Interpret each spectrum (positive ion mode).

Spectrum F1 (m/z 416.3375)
85.0286 <1000>[C4H5O2+] 416.3377 <392>[C23H46NO5+ (precursor)] 60.0813 <126>[C3H10N+] 145.0498 <65>[C6H9O4+]
144.1022 <40>[C7H14NO2+] 86.0320 <39> 103.0391 <35>
[M+H]+ of CAR 16:0;O, C23H45NO5 (rule-based lipid annotation). Retention time: 288 s.

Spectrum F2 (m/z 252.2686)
252.2689 <1000>[C17H34N+ (precursor)] 56.0500 <482>[C3H6N+ loss of C14H28] 67.0547 <195>[C5H7+ loss of C12H27N] 95.0856 <171>[C7H11+ loss of C10H23N]
81.0701 <148>[C6H9+ loss of C11H25N] 109.1014 <91>[C8H13+ loss of C9H21N] 69.0703 <51>[C5H9+ loss of C12H25N] 115.0754 <44>
83.0857 <44>[C6H11+ loss of C11H23N] 55.0547 <39>[C4H7+ loss of C13H27N] 123.1168 <34>[C9H15+ loss of C8H19N] 97.1013 <28>[C7H13+ loss of C10H21N]
73.0400 <27> 57.0704 <27>[C4H9+ loss of C13H25N] 123.0805 <23> 163.0755 <23>
93.0699 <21>[C7H9+ loss of C10H25N] 99.0439 <19> 186.2334 <19> 79.0545 <19>
137.1325 <18> 68.0580 <17>
Composition C17H34N+; not identified further. Retention time: 283 s.

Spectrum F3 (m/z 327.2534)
81.0702 <1000>[C6H9+] 95.0857 <998>[C7H11+] 109.1014 <572>[C8H13+] 67.0547 <482>[C5H7+]
295.2272 <420>[C18H31O3+ loss of CH4O] 121.1014 <351> 277.2168 <312>[C18H29O2+ loss of CH6O2] 123.1170 <281>[C9H15+]
161.1327 <280>[C12H17+ loss of C7H18O4] 135.1170 <273>[C10H15+ loss of C9H20O4] 83.0858 <254>[C6H11+] 147.1171 <253>[C11H15+ loss of C8H20O4]
107.0857 <241>[C8H11+] 261.2218 <240>[C18H29O+ loss of CH6O3] 141.1276 <206>[C9H17O+ loss of C10H18O3] 93.0701 <202>[C7H9+]
71.0859 <200>[C5H11+] 69.0703 <199>[C5H9+] 99.0806 <199>[C6H11O+] 133.1014 <183>[C10H13+ loss of C9H22O4]
279.2325 <175>[C18H31O2+ loss of CH4O2] 85.0650 <167>[C5H9O+]
C19H35O4+; most likely C19H34O4 as [M+H]+. No structure assigned. Retention time: 285 s.

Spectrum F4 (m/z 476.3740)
306.2795 <1000>[C20H36NO+ loss of C9H14O3] 149.0963 <913>[C10H13O+] 189.1276 <642>[C13H17O+] 271.1809 <256>
175.1120 <247>[C12H15O+] 93.0700 <221>[C7H9+] 135.1170 <191>[C10H15+] 95.0857 <182>[C7H11+]
81.0702 <166>[C6H9+] 109.1014 <164>[C8H13+] 107.0857 <155>[C8H11+] 151.0755 <151>[C9H11O2+]
203.1434 <131>[C14H19O+] 191.1068 <126>[C12H15O2+] 339.2690 <112> 121.1013 <109>
124.1122 <88> 150.0997 <86> 147.1170 <76>[C11H15+] 190.1309 <74>
299.1757 <71> 158.0968 <67>[C11H12N+]
Composition C29H50NO4+; not identified further. Likely class: Prenol lipids. Retention time: 285 s.

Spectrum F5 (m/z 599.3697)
192.0656 <1000>[C10H10NO3+] 146.0602 <838>[C9H8NO+] 174.0552 <437>[C10H8NO2+] 355.2636 <196>[C24H35O2+]
193.0691 <101> 147.0635 <67> 356.2669 <50> 175.0585 <43>
C34H51N2O7+; most likely C34H47NO7 as [M+NH4]+. No structure assigned. Retention time: 293 s.
Possible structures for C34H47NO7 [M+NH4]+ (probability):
- 0.15 CC(CCC(=O)O)C1CCC2C3C(O)CC4CC(OC(=O)CC5C(=O)Nc6ccccc65)CCC4(C)C3CC(O)C12C (in silico)
- 0.85 not listed

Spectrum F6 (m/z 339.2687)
149.0964 <1000>[C10H13O+ loss of C14H22] 189.1277 <826>[C13H17O+ loss of C11H18] 339.2688 <799>[C24H35O+ (precursor)] 175.1121 <525>[C12H15O+ loss of C12H20]
81.0701 <451>[C6H9+] 93.0701 <446>[C7H9+] 135.1170 <407>[C10H15+] 321.2582 <401>[C24H33+ loss of H2O]
95.0857 <307>[C7H11+] 109.1014 <307>[C8H13+] 107.0857 <278>[C8H11+] 203.1436 <166>[C14H19O+ loss of C10H16]
121.1015 <152> 145.1015 <135>[C11H13+ loss of C13H22O] 69.0702 <134>[C5H9+] 150.0997 <134>
119.0857 <134>[C9H11+] 201.1273 <134>[C14H17O+ loss of C10H18] 200.2010 <131> 123.1171 <127>[C9H15+]
83.0857 <125>[C6H11+] 186.2217 <123>
Tentative composition C24H35O+. Possibly formed in the source. Retention time: 285 s.

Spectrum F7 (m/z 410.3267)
357.2800 <1000>[C24H37O2+ loss of 2 H2O + NH3] 356.2671 <614> 84.0810 <476> 243.2111 <302>
338.2565 <287> 358.2830 <284> 244.2144 <281> 135.1171 <183>[C10H15+]
374.2775 <176> 81.0701 <163>[C6H9+] 95.0857 <158>[C7H11+] 339.2706 <137>
215.1799 <123>[C16H23+ loss of C8H21NO4] 161.1327 <120>[C12H17+] 121.1014 <118> 149.1327 <115>[C11H17+]
109.1013 <113>[C8H13+] 107.0856 <106>[C8H11+] 147.1174 <100>[C11H15+] 75.0266 <96>
175.1484 <86>[C13H19+] 189.1640 <81>[C14H21+]
Composition C24H44NO4+; not identified further. Retention time: 288 s.

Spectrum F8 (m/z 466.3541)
85.0286 <1000>[C4H5O2+] 75.0266 <748> 466.3533 <324>[C27H48NO5+ (precursor)] 430.3146 <277>
95.0857 <223>[C7H11+] 104.1073 <185>[C5H14NO+] 109.1013 <169>[C8H13+] 93.0701 <167>[C7H9+]
92.0530 <162> 81.0701 <152>[C6H9+] 60.0813 <138>[C3H10N+] 144.1022 <118>[C7H14NO2+]
67.0546 <107>[C5H7+] 121.1014 <104> 107.0856 <104>[C8H11+] 135.1171 <102>[C10H15+]
339.2689 <94>[C24H35O+ loss of C3H13NO4] 215.1800 <87>[C16H23+] 431.3182 <87> 159.1171 <86>[C12H15+]
89.0599 <85> 147.1170 <84>[C11H15+]
CAR 20:3;O, C27H47NO5, [M+H]+; acylcarnitine by its class-specific fragments. Only the carbons, unsaturation and extra oxygens of the chain are known. Retention time: 293 s.

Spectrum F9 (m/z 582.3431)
146.0603 <1000>[C9H8NO+] 192.0657 <857>[C10H10NO3+] 174.0552 <457>[C10H8NO2+] 355.2637 <182>[C24H35O2+]
193.0692 <88> 147.0636 <84> 356.2672 <47> 175.0585 <42>
C34H48NO7+; most likely C34H47NO7 as [M+H]+. No structure assigned. Retention time: 293 s.
Possible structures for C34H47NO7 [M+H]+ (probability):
- 0.17 CC(CCC(=O)O)C1CCC2C3C(O)CC4CC(OC(=O)CC5C(=O)Nc6ccccc65)CCC4(C)C3CC(O)C12C (in silico)
- 0.83 not listed

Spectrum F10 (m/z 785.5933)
357.2793 <1000>[C24H37O2+] 358.2827 <251> 339.2689 <171>[C24H35O+] 215.1799 <99>[C16H23+]
135.1170 <95>[C10H15+] 81.0701 <74>[C6H9+] 95.0856 <66>[C7H11+] 321.2578 <65>[C24H33+]
161.1327 <62>[C12H17+] 243.2109 <60>[C18H27+] 247.1695 <59>[C16H23O2+] 149.1327 <59>[C11H17+]
147.1171 <58>[C11H15+] 175.1485 <57>[C13H19+] 109.1013 <56>[C8H13+] 195.1381 <55>[C12H19O2+]
121.1013 <51> 221.1540 <48>[C14H21O2+] 133.1015 <47>[C10H13+] 107.0857 <46>[C8H11+]
163.1483 <46>[C12H19+] 189.1641 <39>
Composition C48H81O8+; not identified further. Retention time: 287 s.
Possible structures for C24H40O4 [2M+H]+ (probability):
- 0.30 Deoxycholic acid, CC(CCC(=O)O)C1CCC2C3CCC4CC(O)CCC4(C)C3CC(O)C12C
- 0.13 ChenoDeoxyCholic acid, CC(CCC(=O)O)C1CCC2C3C(O)CC4CC(O)CCC4(C)C3CCC12C
- 0.05 Hyodeoxycholic acid, CC(CCC(=O)O)C1CCC2C3CC(O)C4CC(O)CCC4(C)C3CCC12C
- 0.04 CC(CCC(=O)O)C1CCC2C3CCC4CC(O)CCC4(C)C3C(O)CC12C
- 0.03 1beta,3alpha-Dihydroxy-5beta-cholan-24-oic Acid, CC(CCC(=O)O)C1CCC2C3CCC4CC(O)CC(O)C4(C)C3CCC12C
- 0.45 not listed

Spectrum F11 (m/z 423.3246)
149.0964 <1000>[C10H13O+] 189.1276 <424>[C13H17O+] 151.0756 <162>[C9H11O2+] 175.1119 <139>[C12H15O+]
109.1014 <138>[C8H13+] 203.1433 <129>[C14H19O+] 107.0857 <115>[C8H11+] 191.1068 <113>[C12H15O2+]
81.0702 <102>[C6H9+] 93.0701 <101>[C7H9+] 150.0996 <95> 121.1014 <95>
95.0856 <88>[C7H11+] 149.1328 <76>[C11H17+] 145.1013 <63>[C11H13+] 119.0857 <62>[C9H11+]
159.1170 <59>[C12H15+] 133.1014 <57>[C10H13+] 135.1170 <56>[C10H15+] 201.1636 <55>[C15H21+]
190.1309 <54> 147.1171 <53>[C11H15+]
Composition C29H43O2+; not identified further. Likely class: Prenol lipids. Retention time: 284 s.

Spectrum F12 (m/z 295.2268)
81.0702 <1000>[C6H9+] 277.2167 <760>[C18H29O2+ loss of H2O] 67.0547 <705>[C5H7+] 95.0857 <638>[C7H11+]
93.0701 <535>[C7H9+] 109.1014 <494>[C8H13+ loss of C10H18O3] 295.2273 <474>[C18H31O3+ (precursor)] 69.0703 <462>[C5H9+]
107.0858 <400>[C8H11+ loss of C10H20O3] 79.0546 <378>[C6H7+] 121.1014 <377> 133.1014 <360>[C10H13+ loss of C8H18O3]
71.0859 <353>[C5H11+] 135.1171 <344>[C10H15+ loss of C8H16O3] 97.1013 <343>[C7H13+ loss of C11H18O3] 83.0858 <313>[C6H11+]
151.1120 <289>[C10H15O+ loss of C8H16O2] 125.0963 <279>[C8H13O+ loss of C10H18O2] 99.0806 <271>[C6H11O+ loss of C12H20O2] 253.2285 <257>
97.0649 <256>[C6H9O+ loss of C12H22O2] 119.0859 <241>[C9H11+ loss of C9H20O3]
Composition C18H31O3+; not identified further. Retention time: 287 s.

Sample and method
Species: Mus musculus
Mass spectrometer: Q Exactive
Preparation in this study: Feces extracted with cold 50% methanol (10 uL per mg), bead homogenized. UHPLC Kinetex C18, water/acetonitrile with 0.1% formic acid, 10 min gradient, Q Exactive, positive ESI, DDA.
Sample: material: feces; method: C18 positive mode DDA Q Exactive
Project: Maternal Infant Mouse Antibiotics
